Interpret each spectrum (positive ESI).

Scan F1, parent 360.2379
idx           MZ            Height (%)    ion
1             81.071        52            C6H9+
2             93.070        50            C7H9+
3             95.086        100           C7H11+
4             107.086       63            C8H11+
5             109.102       87            C8H13+
6             119.086       47            C9H11+
7             121.102       47            C9H13+
8             133.101       61            C10H13+
9             149.133       48            C11H17+
10            159.117       51            C12H15+
11            173.133       93            C13H17+
12            219.138       46
13            223.148       50
14            251.165       100           C15H23O3+
15            265.215       46
16            283.132       56
17            283.170       57
18            283.227       44
19            293.153       43
20            311.160       80
21            328.161       43
22            343.189       50
Best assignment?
Ion C18H34NO6+, likely [M+NH4]+ of C18H30O6; structure open. RT = 10.2 min

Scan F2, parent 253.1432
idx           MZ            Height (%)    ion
1             81.071        17            C6H9+
2             95.086        18            C7H11+
3             107.086       12            C8H11+
4             109.101       13            C8H13+
5             115.039       15            C5H7O3+
6             119.086       19            C9H11+
7             121.101       12            C9H13+
8             123.081       14            C8H11O+
9             123.117       22            C9H15+
10            133.101       21            C10H13+
11            137.060       19            C8H9O2+
12            139.075       13            C8H11O2+
13            147.117       22            C11H15+
14            165.055       28            C9H9O3+ loss of C5H12O
15            165.127       18            C11H17O+ loss of C3H4O3
16            175.112       13            C12H15O+ loss of C2H6O3
17            175.148       15            C13H19+ loss of CH2O4
18            179.107       13            C11H15O2+ loss of C3H6O2
19            193.122       54            C12H17O2+ loss of C2H4O2
20            221.117       100           C13H17O3+ loss of CH4O
21            221.152       31
22            235.169       25
Which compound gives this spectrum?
The ion is C14H21O4+. RT = 10.3 min

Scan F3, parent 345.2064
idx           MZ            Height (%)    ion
1             81.071        33            C6H9+
2             95.086        34            C7H11+
3             105.070       32            C8H9+
4             107.086       37            C8H11+
5             119.086       41            C9H11+
6             133.101       37            C10H13+
7             135.081       31            C9H11O+
8             145.101       29
9             159.117       28            C12H15+
10            171.117       29            C13H15+
11            183.117       33            C14H15+
12            197.133       28            C15H17+
13            211.111       30            C15H15O+
14            225.128       30            C16H17O+
15            225.164       28            C17H21+
16            267.174       30            C19H23O+ loss of C2H6O3
17            271.168       42
18            285.185       43            C19H25O2+ loss of C2H4O2
19            295.169       32            C20H23O2+ loss of CH6O2
20            313.180       77            C20H25O3+ loss of CH4O
21            327.195       35            C21H27O3+ loss of H2O
22            345.206       100           C21H29O4+ (precursor)
What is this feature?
The ion is C21H29O4+. RT = 10.1 min

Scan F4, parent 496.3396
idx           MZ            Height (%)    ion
1             86.097        19            C5H12N+
2             104.107       87            C5H14NO+
3             125.000       8             C2H6O4P+
4             184.073       100           C5H15NO4P+
5             258.110       1
6             313.274       3
7             478.329       9             C24H49NO6P+ loss of H2O
8             496.340       19            C24H51NO7P+ (precursor)
Identity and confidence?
Fragments are those of a lysophosphatidylcholine. Mass fits LPC 16:0, C24H50NO7P, as [M+H]+. RT = 10.2 min

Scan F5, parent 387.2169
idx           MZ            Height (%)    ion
1             81.071        40            C6H9+
2             93.070        33            C7H9+
3             95.086        31            C7H11+
4             105.070       36            C8H9+
5             107.086       38            C8H11+
6             109.065       29            C7H9O+
7             109.101       33            C8H13+
8             119.086       49            C9H11+
9             121.101       31            C9H13+
10            131.086       33            C10H11+
11            133.101       49            C10H13+
12            135.081       28            C9H11O+
13            145.101       30
14            157.101       32            C12H13+
15            171.117       31            C13H15+
16            187.112       27            C13H15O+
17            267.138       32            C18H19O2+
18            295.170       37            C20H23O2+ loss of C3H8O3
19            309.186       33            C21H25O2+ loss of C2H6O3
20            327.196       35            C21H27O3+ loss of C2H4O2
21            355.191       47            C22H27O4+ loss of CH4O
22            387.217       100           C23H31O5+ (precursor)
Best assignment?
The ion is C23H31O5+. RT = 10.2 min

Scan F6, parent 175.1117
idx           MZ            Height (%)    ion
1             81.071        7             C6H9+ loss of C6H6O
2             91.055        14            C7H7+ loss of C5H8O
3             93.070        4             C7H9+ loss of C5H6O
4             105.070       26            C8H9+ loss of C4H6O
5             107.087       3             C8H11+ loss of C4H4O
6             119.086       47            C9H11+ loss of C3H4O
7             129.070       5             C10H9+ loss of C2H6O
8             131.086       10            C10H11+ loss of C2H4O
9             133.065       4             C9H9O+ loss of C3H6
10            133.101       30            C10H13+ loss of C2H2O
11            142.078       8             C11H10+•
12            147.081       10            C10H11O+ loss of C2H4
13            147.117       20            C11H15+ loss of CO
14            151.938       6
15            153.893       3
16            157.102       13            C12H13+ loss of H2O
17            160.076       3
18            160.089       14            C11H12O+•
19            175.112       100           C12H15O+ (precursor)
Identity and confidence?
The ion is C12H15O+. RT = 10.3 min

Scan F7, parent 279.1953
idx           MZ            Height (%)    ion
1             81.070        9             C6H9+
2             95.086        9             C7H11+
3             107.086       11            C8H11+
4             109.102       8             C8H13+
5             121.101       8             C9H13+
6             131.086       9             C10H11+
7             133.101       9             C10H13+
8             135.080       10            C9H11O+
9             145.101       18
10            149.096       10            C10H13O+
11            159.117       20            C12H15+
12            173.132       10            C13H17+
13            177.091       12            C11H13O2+
14            187.112       9
15            187.148       8             C14H19+ loss of C3H8O3
16            191.107       8             C12H15O2+ loss of C5H12O
17            201.164       16            C15H21+ loss of C2H6O3
18            219.139       58            C14H19O2+ loss of C3H8O
19            219.174       95            C15H23O+ loss of C2H4O2
20            229.159       19            C16H21O+ loss of CH6O2
21            247.169       100           C16H23O2+ loss of CH4O
22            279.196       83            C17H27O3+ (precursor)
What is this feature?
The ion is C17H27O3+. RT = 10.3 min

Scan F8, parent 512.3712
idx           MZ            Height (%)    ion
1             81.070        1
2             86.097        11            C5H12N+
3             104.107       100           C5H14NO+
4             109.101       3
5             125.000       6             C2H6O4P+
6             181.026       1
7             184.073       15            C5H15NO4P+
8             512.371       22            C25H55NO7P+ (precursor)
Best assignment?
The ion is C25H55NO7P+. RT = 10.2 min

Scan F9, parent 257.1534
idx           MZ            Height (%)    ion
1             81.034        4
2             81.070        4
3             93.070        3
4             95.050        11            C6H7O+
5             95.086        3
6             105.071       4
7             107.086       4
8             109.065       8             C7H9O+
9             119.086       9             C9H11+
10            133.101       5             C10H13+
11            137.060       100           C8H9O2+
12            151.112       4
13            169.101       5             C13H13+ loss of C4H8O2
14            171.117       4             C13H15+ loss of C4H6O2
15            173.133       4
16            183.117       6             C14H15+ loss of C3H6O2
17            197.096       5             C14H13O+ loss of C3H8O
18            197.133       11            C15H17+ loss of C2H4O2
19            201.090       3
20            211.149       6             C16H19+ loss of CH2O2
21            239.143       10            C17H19O+ loss of H2O
22            257.154       43            C17H21O2+ (precursor)
What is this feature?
The ion is C17H21O2+. RT = 10.3 min

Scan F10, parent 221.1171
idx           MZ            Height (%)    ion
1             85.029        100           C4H5O2+
2             91.055        4
3             105.070       8             C8H9+
4             119.086       9             C9H11+
5             121.101       5             C9H13+
6             133.065       4
7             133.101       21            C10H13+ loss of C3H4O3
8             137.060       10            C8H9O2+ loss of C5H8O
9             137.096       5             C9H13O+ loss of C4H4O2
10            147.080       4
11            147.117       14            C11H15+ loss of C2H2O3
12            151.075       4             C9H11O2+ loss of C4H6O
13            160.088       11            C11H12O+•
14            161.096       26            C11H13O+ loss of C2H4O2
15            161.133       9
16            165.055       14            C9H9O3+ loss of C4H8
17            165.092       4
18            175.112       67            C12H15O+ loss of CH2O2
19            188.083       5
20            193.122       9             C12H17O2+ loss of CO
21            203.107       10            C13H15O2+ loss of H2O
22            221.117       44            C13H17O3+ (precursor)
What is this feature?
The ion is C13H17O3+. RT = 10.3 min

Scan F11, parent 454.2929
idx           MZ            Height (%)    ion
1             81.070        7             C6H9+
2             83.086        3
3             85.102        3
4             93.070        2
5             95.086        7             C7H11+
6             97.102        3
7             105.070       3
8             107.086       4
9             109.102       6             C8H13+
10            119.086       3
11            121.101       3
12            123.117       3
13            133.101       3
14            155.010       7             C3H8O5P+
15            187.112       2
16            197.081       3
17            282.279       10            C18H36NO+
18            313.274       100           C19H37O3+
19            351.287       11
20            367.282       38
21            393.239       5
22            405.182       3
What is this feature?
Lipid: LPE 16:0 (C21H44NO7P, [M+H]+). RT = 10.2 min

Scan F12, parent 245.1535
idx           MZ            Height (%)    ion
1             93.070        7             C7H9+
2             107.086       6             C8H11+
3             109.065       7             C7H9O+
4             121.065       7             C8H9O+
5             121.102       6             C9H13+
6             129.070       6             C10H9+
7             135.117       12            C10H15+
8             137.096       14            C9H13O+
9             143.086       10            C11H11+
10            145.101       9
11            149.096       19            C10H13O+ loss of C6H8O
12            153.128       8             C10H17O+ loss of C6H4O
13            157.101       19            C12H13+ loss of C4H8O2
14            161.096       8             C11H13O+ loss of C5H8O
15            171.117       19            C13H15+ loss of C3H6O2
16            185.096       18            C13H13O+ loss of C3H8O
17            185.132       32            C14H17+ loss of C2H4O2
18            199.148       13            C15H19+ loss of CH2O2
19            213.091       14
20            227.143       20            C16H19O+ loss of H2O
21            231.159       8
22            245.153       100           C16H21O2+ (precursor)
Annotation?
The ion is C16H21O2+. RT = 10.2 min

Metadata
Source given for the study: environmental samples
Acquired on: Q Exactive
Preparation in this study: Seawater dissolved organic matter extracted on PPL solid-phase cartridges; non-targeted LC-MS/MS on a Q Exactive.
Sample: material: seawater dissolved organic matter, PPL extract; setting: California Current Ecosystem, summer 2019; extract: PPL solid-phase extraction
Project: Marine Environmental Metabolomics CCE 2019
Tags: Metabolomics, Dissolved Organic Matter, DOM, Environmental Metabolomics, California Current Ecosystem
